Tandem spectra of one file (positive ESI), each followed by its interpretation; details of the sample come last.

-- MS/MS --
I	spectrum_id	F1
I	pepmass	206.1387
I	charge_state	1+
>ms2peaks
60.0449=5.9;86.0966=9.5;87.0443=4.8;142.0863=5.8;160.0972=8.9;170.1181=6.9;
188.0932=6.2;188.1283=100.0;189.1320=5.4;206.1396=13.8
Ion C9H20NO4+, likely [M+H]+ of C9H19NO4; structure open. Confidence 0.96. RT = 20 s.
Possible structures for C9H19NO4 [M+H]+ (probability): 1-butylpiperidine-2,3,4,5-tetrol, CCCCN1CC(O)C(O)C(O)C1O: 14%; something else: 86%
Assigned peaks: m/z 60.0449 C2H6NO+; m/z 86.0966 C5H12N+; m/z 87.0443 C4H7O2+; m/z 142.0863 C7H12NO2+; m/z 160.0972 C7H14NO3+; m/z 170.1181 C9H16NO2+; m/z 188.1283 C9H18NO3+; m/z 206.1396 C9H20NO4+ (precursor)

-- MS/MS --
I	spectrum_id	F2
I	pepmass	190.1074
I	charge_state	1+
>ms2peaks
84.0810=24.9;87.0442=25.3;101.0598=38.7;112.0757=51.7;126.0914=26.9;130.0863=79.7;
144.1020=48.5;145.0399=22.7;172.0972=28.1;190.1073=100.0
The ion is C8H16NO4+. Confidence 1.00. RT = 21 s.
Assigned peaks: m/z 84.0810 C5H10N+; m/z 87.0442 C4H7O2+; m/z 101.0598 C5H9O2+; m/z 112.0757 C6H10NO+; m/z 126.0914 C7H12NO+; m/z 130.0863 C6H12NO2+; m/z 144.1020 C7H14NO2+; m/z 172.0972 C8H14NO3+; m/z 190.1073 C8H16NO4+ (precursor)

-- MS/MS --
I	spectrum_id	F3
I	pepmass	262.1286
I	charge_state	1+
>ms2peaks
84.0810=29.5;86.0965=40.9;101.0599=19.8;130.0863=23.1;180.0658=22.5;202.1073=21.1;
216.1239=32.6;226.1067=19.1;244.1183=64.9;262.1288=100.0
Ion C11H20NO6+, likely [M+H]+ of C11H19NO6; structure open. Confidence 0.75. RT = 21 s.
Assigned peaks: m/z 84.0810 C5H10N+; m/z 86.0965 C5H12N+; m/z 101.0599 C5H9O2+; m/z 130.0863 C6H12NO2+; m/z 180.0658 C9H10NO3+; m/z 202.1073 C9H16NO4+; m/z 216.1239 C10H18NO4+; m/z 226.1067 C11H16NO4+; m/z 244.1183 C11H18NO5+; m/z 262.1288 C11H20NO6+ (precursor)

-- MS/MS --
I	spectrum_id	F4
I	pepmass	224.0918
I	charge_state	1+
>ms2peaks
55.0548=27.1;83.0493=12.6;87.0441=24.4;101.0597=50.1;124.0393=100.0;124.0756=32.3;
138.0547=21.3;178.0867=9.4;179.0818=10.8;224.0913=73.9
The ion is C11H14NO4+. Confidence 0.99. RT = 23 s.
Assigned peaks: m/z 55.0548 C4H7+; m/z 83.0493 C5H7O+; m/z 87.0441 C4H7O2+; m/z 101.0597 C5H9O2+; m/z 124.0393 C6H6NO2+; m/z 124.0756 C7H10NO+; m/z 138.0547 C7H8NO2+; m/z 178.0867 C10H12NO2+; m/z 224.0913 C11H14NO4+ (precursor)

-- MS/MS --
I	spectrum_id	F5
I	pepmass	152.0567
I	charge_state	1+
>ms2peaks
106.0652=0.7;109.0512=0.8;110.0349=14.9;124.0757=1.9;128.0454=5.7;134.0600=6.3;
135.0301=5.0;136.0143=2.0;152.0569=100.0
The ion is C5H6N5O+. Likely class: Imidazopyrimidines. Confidence 1.00. RT = 24 s.
Assigned peaks: m/z 109.0512 C4H5N4+; m/z 110.0349 C4H4N3O+; m/z 135.0301 C5H3N4O+; m/z 152.0569 C5H6N5O+ (precursor)

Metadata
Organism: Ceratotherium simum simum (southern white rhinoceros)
Mass spectrometer: Q Exactive
Sample metadata: extract: methanol-water (1:1); material: feces; setting: zoo; latitude and longitude as deposited: 32.88 N, 117.23 W; health: healthy; sex: female; method: C18 reverse phase, positive ESI, Q Exactive
Data set: SD Zoo - Rhino fecal samples 2019
Keywords: Rhino, fecal
